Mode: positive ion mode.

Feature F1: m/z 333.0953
81.070; 5 "C6H9+" | 98.985; 5 | 149.060; 5 "C9H9O2+ loss of C8H8O5" | 229.085; 100 "C14H13O3+ loss of C3H4O4" | 230.089; 5 | 255.064; 64 "C15H11O4+ loss of C2H6O3" | 256.069; 12 | 257.080; 80 "C15H13O4+ loss of C2H4O3" | 258.085; 5 | 273.076; 5 "C15H13O5+ loss of C2H4O2" | 279.231; 4 | 283.060; 4 "C16H11O5+ loss of CH6O2" | 315.085; 12 "C17H15O6+ loss of H2O" | 333.095; 11 "C17H17O7+ precursor"
Annotation: Likely formula C17H16O7 ([M+H]+, ion C17H17O7+). tR 551 s.

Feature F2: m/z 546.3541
86.097; 5 "C5H12N+" | 104.107; 49 "C5H14NO+" | 184.073; 100 "C5H15NO4P+"
Annotation: Level 3: LPC 20:3 | C28H52NO7P | [M+H]+. tR 553 s.

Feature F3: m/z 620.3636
86.097; 10 | 97.101; 15 "C7H13+" | 104.107; 24 | 125.096; 21 "C8H13O+" | 153.091; 14 "C9H13O2+" | 171.101; 52 "C9H15O3+" | 184.072; 5 | 189.112; 27 "C9H17O4+" | 227.127; 100 "C12H19O4+" | 228.131; 5 | 245.139; 12 "C12H21O5+" | 301.000; 13 | 335.166; 13 "C25H21N+•" | 379.208; 4 | 397.221; 38 "C21H33O7+" | 415.232; 25 "C21H35O8+"
Annotation: The ion is C30H54NO12+. tR 540 s.

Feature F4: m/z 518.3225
86.097; 11 "C5H12N+" | 104.107; 45 "C5H14NO+" | 184.073; 100 "C5H15NO4P+"
Annotation: Fragments are those of a lysophosphatidylcholine. Mass fits LPC 18:3, C26H48NO7P, as [M+H]+. tR 534 s.

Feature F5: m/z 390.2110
75.027; 6 | 83.050; 6 "C5H7O+" | 101.060; 5 "C5H9O2+" | 111.044; 24 "C6H7O2+" | 114.091; 28 | 129.054; 5 "C6H9O3+" | 149.023; 63 "C8H5O3+" | 157.050; 5 "C7H9O4+" | 169.086; 12 "C9H13O3+" | 187.096; 100 "C9H15O4+" | 188.100; 5 | 227.127; 12 "C12H19O4+ loss of C6H13NO4" | 245.139; 12 "C12H21O5+ loss of C6H11NO3" | 304.229; 6 | 373.184; 36 "C18H29O8+ loss of NH3"
Annotation: The ion is C18H32NO8+. tR 531 s.

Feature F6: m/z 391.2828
57.070; 9 "C4H9+" | 67.055; 9 "C5H7+" | 69.071; 13 "C5H9+" | 71.086; 12 "C5H11+" | 75.027; 26 | 81.070; 16 "C6H9+" | 83.086; 12 "C6H11+" | 93.037; 8 | 95.086; 17 "C7H11+" | 97.101; 18 "C7H13+" | 109.101; 11 "C8H13+" | 111.117; 8 "C8H15+" | 114.091; 16 | 117.073; 14 | 121.101; 12 "C9H13+" | 135.117; 9 "C10H15+" | 149.023; 100 "C8H5O3+" | 149.132; 8 "C11H17+" | 163.148; 7 "C12H19+" | 247.241; 16 "C18H31+ loss of C6H8O4" | 257.047; 12 | 265.251; 22 | 286.219; 9 | 299.259; 8 "C18H35O3+ loss of C6H4O" | 304.231; 17 | 333.150; 28 | 339.287; 18 | 355.284; 11
Annotation: The ion is C24H39O4+. tR 588 s.

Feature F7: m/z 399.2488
55.055; 43 "C4H7+" | 57.071; 100 "C4H9+" | 59.050; 6 "C3H7O+" | 67.055; 10 | 72.006; 4 | 81.070; 19 | 83.086; 43 "C6H11+" | 95.086; 23 | 98.984; 49 "H4O4P+" | 101.096; 23 "C6H13O+" | 107.087; 5 | 109.101; 11 | 114.091; 4 | 124.999; 10 "C2H6O4P+" | 143.010; 40 "C2H8O5P+" | 183.050; 5 | 199.072; 87 "C6H16O5P+" | 220.858; 5 | 252.878; 5 | 276.810; 5 | 329.186; 6 | 333.962; 6 | 363.326; 5 | 365.959; 7 | 379.210; 5
Annotation: Tentative: Tri(butoxyethyl)phosphate (C18H39O7P, [M+H]+), CCCCOCCOP(=O)(OCCOCCCC)OCCOCCCC, or a close isomer. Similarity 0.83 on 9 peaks. tR 576 s.

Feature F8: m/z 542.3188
86.097; 27 "C5H12N+" | 104.107; 100 "C5H14NO+" | 107.086; 5 "C8H11+" | 109.101; 6 "C8H13+" | 121.038; 4 | 146.981; 67 "C2H5NaO4P+" | 217.747; 4 | 288.796; 5 | 325.177; 5 "C14H30O6P+" | 337.272; 33 | 359.249; 5 | 370.783; 5 | 423.436; 5 | 455.750; 6 | 483.247; 48 "C23H41NaO7P+ loss of C3H9N"
Annotation: Likely formula C26H50NO7P ([M+Na]+, ion C26H50NNaO7P+). Likely class: Glycerophospholipids. tR 543 s.

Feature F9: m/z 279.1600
57.071; 9 "C4H9+" | 67.055; 47 "C5H7+" | 69.070; 5 "C5H9+" | 79.055; 6 "C6H7+" | 81.070; 67 "C6H9+ loss of C10H14O4" | 93.070; 7 "C7H9+ loss of C9H14O4" | 95.086; 71 "C7H11+ loss of C9H12O4" | 107.086; 7 "C8H11+ loss of C8H12O4" | 109.101; 26 "C8H13+ loss of C8H10O4" | 121.101; 9 "C9H13+ loss of C7H10O4" | 123.117; 12 "C9H15+ loss of C7H8O4" | 133.101; 5 "C10H13+ loss of C6H10O4" | 135.117; 14 "C10H15+ loss of C6H8O4" | 137.132; 10 "C10H17+ loss of C6H6O4" | 145.101; 5 "C11H13+ loss of C5H10O4" | 147.117; 4 "C11H15+ loss of C5H8O4" | 149.023; 100 "C8H5O3+ loss of C8H18O" | 149.096; 6 "C10H13O+ loss of C6H10O3" | 149.132; 9 "C11H17+ loss of C5H6O4" | 151.148; 7 "C11H19+ loss of C5H4O4" | 159.117; 10 "C12H15+ loss of C4H8O4" | 163.111; 5 "C11H15O+ loss of C5H8O3" | 173.132; 12 "C13H17+ loss of C3H6O4" | 177.127; 9 "C12H17O+ loss of C4H6O3" | 187.148; 4 "C14H19+ loss of C2H4O4" | 191.142; 5 "C13H19O+ loss of C3H4O3" | 195.138; 7 "C12H19O2+ loss of C4H4O2" | 209.153; 7 "C13H21O2+ loss of C3H2O2"
Annotation: Likely formula C16H22O4 ([M+H]+, ion C16H23O4+). tR 586 s.

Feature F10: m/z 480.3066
67.055; 6 "C5H7+" | 69.070; 10 "C5H9+" | 81.070; 11 "C6H9+" | 83.086; 10 "C6H11+" | 93.070; 4 "C7H9+" | 95.086; 13 "C7H11+" | 97.101; 8 "C7H13+" | 109.101; 7 "C8H13+" | 121.101; 9 "C9H13+" | 135.116; 10 "C10H15+" | 149.132; 5 "C11H17+" | 247.241; 5 "C18H31+" | 265.252; 4 "C18H33O+" | 339.288; 100 "C21H39O3+ loss of C2H8NO4P" | 340.291; 18
Annotation: Fragments are those of a lysophosphatidylethanolamine. Mass fits LPE 18:1, C23H46NO7P, as [M+H]+. tR 557 s.

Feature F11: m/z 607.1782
113.935; 6 | 171.101; 7 "C9H15O3+" | 220.073; 27 "C12H12O4+•" | 227.127; 6 "C12H19O4+" | 246.052; 28 "C13H10O5+•" | 262.081; 10 | 264.062; 6 | 304.092; 100 "C16H16O6+•" | 421.133; 7 | 447.107; 9 "C25H19O8+ loss of C7H12O4" | 455.742; 7 | 463.138; 28 "C26H23O8+ loss of C6H8O4" | 465.117; 36 "C25H21O9+ loss of C7H10O3" | 475.099; 10 | 481.150; 8 "C26H25O9+ loss of C6H6O3" | 487.137; 7 "C28H23O8+ loss of C4H8O4" | 489.117; 12 "C27H21O9+ loss of C5H10O3" | 491.098; 28 "C26H19O10+ loss of C6H12O2" | 505.147; 93 "C28H25O9+ loss of C4H6O3" | 506.154; 8 | 507.127; 49 "C27H23O10+ loss of C5H8O2" | 508.134; 8 | 523.157; 6 "C28H27O10+ loss of C4H4O2" | 531.124; 31 | 547.158; 22 "C30H27O10+ loss of C2H4O2" | 549.136; 77 "C29H25O11+ loss of C3H6O" | 550.141; 9 | 590.062; 7
Annotation: The ion is C32H31O12+. Likely class: Naphthopyrans. tR 530 s.

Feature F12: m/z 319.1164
75.026; 6 | 79.984; 5 | 81.872; 5 | 95.085; 6 "C7H11+" | 107.049; 5 "C7H7O+" | 157.050; 24 "C7H9O4+ loss of C10H10O2" | 203.070; 21 "C12H11O3+ loss of C5H8O3" | 229.085; 77 "C14H13O3+ loss of C3H6O3" | 231.065; 100 "C13H11O4+ loss of C4H8O2" | 241.085; 7 "C15H13O3+ loss of C2H6O3" | 245.044; 12 "C13H9O5+ loss of C4H10O" | 247.060; 10 "C13H11O5+ loss of C4H8O" | 255.065; 9 "C15H11O4+ loss of C2H8O2" | 255.101; 84 "C16H15O3+ loss of CH2O2 + H2O" | 257.080; 94 "C15H13O4+ loss of C2H6O2" | 257.117; 76 "C16H17O3+ loss of CH2O3" | 258.084; 13 | 259.059; 63 "C14H11O5+ loss of C3H8O" | 273.111; 32 "C16H17O4+ loss of CH2O2" | 275.092; 22 "C15H15O5+ loss of C2H4O" | 283.095; 90 "C17H15O4+ loss of 2 H2O" | 301.105; 55 "C17H17O5+ loss of H2O"
Annotation: Likely formula C17H18O6 ([M+H]+, ion C17H19O6+). tR 534 s.
Candidates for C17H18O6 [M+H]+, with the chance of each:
COc1cc(O)c2c(O)c3c(cc2c1)CC(CC(C)O)OC3=O (in silico) (0.15)
none of these (0.85)

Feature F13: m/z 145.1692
62.930; 5 | 81.070; 5 | 85.029; 5 | 100.112; 100 "C6H14N+ loss of C2H7N" | 103.956; 44 | 121.966; 34 | 127.112; 4
Annotation: Likely formula C8H20N2 ([M+H]+, ion C8H21N2+). Likely class: Organonitrogen compounds. tR 557 s.
Candidates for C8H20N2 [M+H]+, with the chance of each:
N,N'-diethylbutane-1,4-diamine, CCNCCCCNCC (0.19)
none of these (0.81)

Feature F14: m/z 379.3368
55.055; 7 "C4H7+" | 57.071; 24 "C4H9+" | 67.055; 17 "C5H7+" | 69.070; 100 "C5H9+" | 81.070; 31 "C6H9+" | 83.086; 36 "C6H11+" | 93.070; 16 "C7H9+" | 95.086; 27 "C7H11+" | 100.112; 14 | 105.070; 7 "C8H9+" | 107.086; 18 "C8H11+" | 109.101; 20 "C8H13+" | 119.086; 6 "C9H11+" | 121.101; 14 "C9H13+" | 123.117; 7 "C9H15+" | 131.085; 8 "C10H11+" | 133.101; 15 "C10H13+" | 135.117; 14 "C10H15+" | 145.101; 24 "C11H13+" | 147.117; 15 "C11H15+" | 149.132; 19 "C11H17+" | 157.084; 8 | 159.116; 32 "C12H15+" | 163.147; 6 "C12H19+" | 173.132; 8 "C13H17+" | 199.148; 6 "C15H19+ loss of C13H24" | 253.196; 14 "C19H25+ loss of C9H18" | 361.307; 7
Annotation: The ion is C28H43+. Likely class: Steroids and steroid derivatives. tR 549 s.
Candidates, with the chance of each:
Ergosterol, CC(C)C(C)C=CC(C)C1CCC2C3=CC=C4CC(O)CCC4(C)C3CCC21C as [M+H-H2O]+ (0.26)
CC(C)C(C)C=CC(C)C1CCC2C3C(O)C=C4CC(O)CCC4(C)C3CCC12C as [M+H-2H2O]+ (0.08)
CC1=C(C=CC2=CCCC3(C)C2CCC3C(C)C=CC(C)C(C)C)CC(O)CC1 as [M+H-H2O]+ (0.04)
ergosta-7,22-diene-3beta,6beta-diol, CC(C)C(C)C=CC(C)C1CCC2C3=CC(O)C4CC(O)CCC4(C)C3CCC21C as [M+H-2H2O]+ (0.03)
none of these (0.59)

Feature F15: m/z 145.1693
62.930; 5 | 81.070; 6 | 100.112; 100 "C6H14N+ loss of C2H7N" | 103.956; 54 | 121.966; 36 | 122.019; 4
Annotation: Likely formula C8H20N2 ([M+H]+, ion C8H21N2+). Likely class: Organonitrogen compounds. tR 536 s.
Candidates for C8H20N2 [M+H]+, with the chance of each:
N,N'-diethylbutane-1,4-diamine, CCNCCCCNCC (0.19)
none of these (0.81)

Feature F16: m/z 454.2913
57.071; 10 "C4H9+" | 67.055; 6 "C5H7+" | 71.086; 6 "C5H11+" | 81.070; 11 "C6H9+" | 83.086; 7 "C6H11+" | 95.086; 15 "C7H11+" | 109.101; 8 "C8H13+" | 257.246; 12 "C16H33O2+ loss of C5H12NO5P" | 313.272; 100 "C19H37O3+ loss of C2H8NO4P" | 314.276; 15
Annotation: Fragments are those of a lysophosphatidylethanolamine. Mass fits LPE 16:0, C21H44NO7P, as [M+H]+. tR 549 s.

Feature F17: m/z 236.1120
57.034; 8 "C3H5O+ loss of C6H13NO5" | 57.071; 7 "C4H9+ loss of C5H9NO6" | 81.070; 9 "C6H9+ loss of C3H9NO6" | 82.952; 5 | 83.050; 5 "C5H7O+ loss of C4H11NO5" | 89.060; 8 "C4H9O2+ loss of C5H9NO4" | 93.070; 9 "C7H9+ loss of C2H9NO6" | 97.101; 7 "C7H13+ loss of C2H5NO6" | 101.060; 37 "C5H9O2+ loss of C4H9NO4" | 104.073; 6 | 107.086; 8 "C8H11+ loss of CH7NO6" | 109.102; 6 "C8H13+ loss of CH5NO6" | 121.101; 7 | 148.815; 7 | 150.990; 14 | 154.966; 7 | 159.065; 100 "C7H11O4+ loss of C2H7NO2" | 163.147; 10 | 179.106; 10 | 209.097; 6 | 225.895; 6
Annotation: Likely formula C9H14O6 ([M+NH4]+, ion C9H18NO6+). tR 555 s.
Candidates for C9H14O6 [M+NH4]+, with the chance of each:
triacetin, CC(=O)OCC(COC(C)=O)OC(C)=O (0.24)
1,1-diacetyloxypropan-2-yl acetate, CC(=O)OC(C)C(OC(C)=O)OC(C)=O (0.24)
none of these (0.52)

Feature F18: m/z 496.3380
86.097; 11 "C5H12N+" | 104.107; 65 "C5H14NO+" | 184.073; 100 "C5H15NO4P+"
Annotation: Level 3: LPC 16:0 | C24H50NO7P | [M+H]+. tR 562 s.

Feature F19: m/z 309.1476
59.050; 15 "C3H7O+" | 91.055; 12 "C7H7+" | 101.060; 29 "C5H9O2+" | 107.049; 74 "C7H7O+" | 131.049; 14 "C9H7O+ loss of C11H14O2" | 131.085; 10 "C10H11+ loss of C10H10O3" | 133.065; 79 "C9H9O+ loss of C11H12O2" | 135.080; 10 "C9H11O+ loss of C11H10O2" | 137.059; 96 "C8H9O2+ loss of C12H12O" | 145.065; 11 "C10H9O+ loss of C10H12O2" | 147.044; 16 "C9H7O2+ loss of C11H14O" | 147.081; 15 "C10H11O+ loss of C10H10O2" | 157.065; 18 "C11H9O+ loss of C9H12O2" | 157.101; 11 "C12H13+ loss of C8H8O3" | 161.059; 62 "C10H9O2+ loss of C10H12O" | 162.067; 100 "C10H10O2+•" | 163.075; 11 "C10H11O2+ loss of C10H10O" | 171.080; 10 "C12H11O+ loss of C8H10O2" | 185.095; 19 "C13H13O+ loss of C7H8O2" | 201.092; 13 "C13H13O2+ loss of C7H8O" | 229.087; 42 "C14H13O3+ loss of C6H8" | 235.075; 95 "C16H11O2+ loss of C4H10O" | 249.127; 16 "C18H17O+ loss of C2H4O2" | 255.100; 17 "C16H15O3+ loss of C4H6" | 267.101; 42 "C17H15O3+ loss of C3H6" | 277.121; 32 "C19H17O2+ loss of CH4O" | 291.689; 10 | 309.147; 55 "C20H21O3+ precursor"
Annotation: The ion is C20H21O3+. tR 535 s.

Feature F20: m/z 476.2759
62.061; 7 "C2H8NO+" | 67.055; 23 "C5H7+" | 69.070; 4 "C5H9+" | 79.055; 11 "C6H7+" | 81.070; 30 "C6H9+" | 83.086; 4 "C6H11+" | 91.054; 6 "C7H7+" | 93.070; 18 "C7H9+" | 95.086; 31 "C7H11+" | 105.070; 5 "C8H9+" | 107.086; 10 "C8H11+" | 109.101; 17 "C8H13+" | 119.085; 6 "C9H11+" | 121.101; 10 "C9H13+" | 123.117; 6 "C9H15+" | 131.085; 4 "C10H11+" | 133.101; 7 "C10H13+" | 135.116; 10 "C10H15+" | 145.101; 4 "C11H13+" | 147.116; 5 "C11H15+" | 149.132; 5 "C11H17+" | 261.221; 4 "C18H29O+" | 304.262; 9 "C20H34NO+ loss of C3H9O6P" | 335.256; 100 "C21H35O3+ loss of C2H8NO4P" | 336.260; 17
Annotation: LPE 18:3, C23H42NO7P, [M+H]+; lysophosphatidylethanolamine by its class-specific fragments. tR 533 s.

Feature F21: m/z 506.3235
86.097; 11 "C5H12N+" | 104.107; 52 "C5H14NO+" | 184.073; 100 "C5H15NO4P+"
Annotation: Lipid: LPC 17:2 (C25H48NO7P, [M+H]+). tR 531 s.

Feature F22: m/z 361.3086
57.071; 10 "C4H9+" | 67.055; 55 "C5H7+" | 69.071; 12 "C5H9+" | 79.055; 39 "C6H7+" | 81.070; 79 "C6H9+" | 91.054; 25 "C7H7+" | 93.070; 70 "C7H9+" | 95.086; 68 "C7H11+" | 105.070; 29 "C8H9+" | 107.086; 67 "C8H11+" | 109.101; 58 "C8H13+" | 119.086; 26 "C9H11+" | 121.101; 91 "C9H13+" | 131.085; 13 "C10H11+" | 133.101; 9 "C10H13+" | 135.117; 54 "C10H15+" | 145.101; 21 "C11H13+" | 149.132; 25 "C11H17+" | 163.075; 10 "C10H11O2+ loss of C14H30" | 163.147; 9 "C12H19+ loss of C12H22O2" | 177.164; 14 "C13H21+ loss of C11H20O2" | 191.179; 10 "C14H23+ loss of C10H18O2" | 205.194; 13 "C15H25+ loss of C9H16O2" | 219.174; 14 "C15H23O+ loss of C9H18O" | 249.185; 9 "C16H25O2+ loss of C8H16" | 263.201; 9 "C17H27O2+ loss of C7H14" | 343.299; 35 "C24H39O+ loss of H2O" | 361.309; 100 "C24H41O2+ precursor"
Annotation: The ion is C24H41O2+. Likely class: Fatty Acyls. tR 531 s.

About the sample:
Organisms in the study include: Bacteria, Fungi
Acquired on: Q Exactive Plus
Setting: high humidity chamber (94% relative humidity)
Material: building material coupon swab
Project: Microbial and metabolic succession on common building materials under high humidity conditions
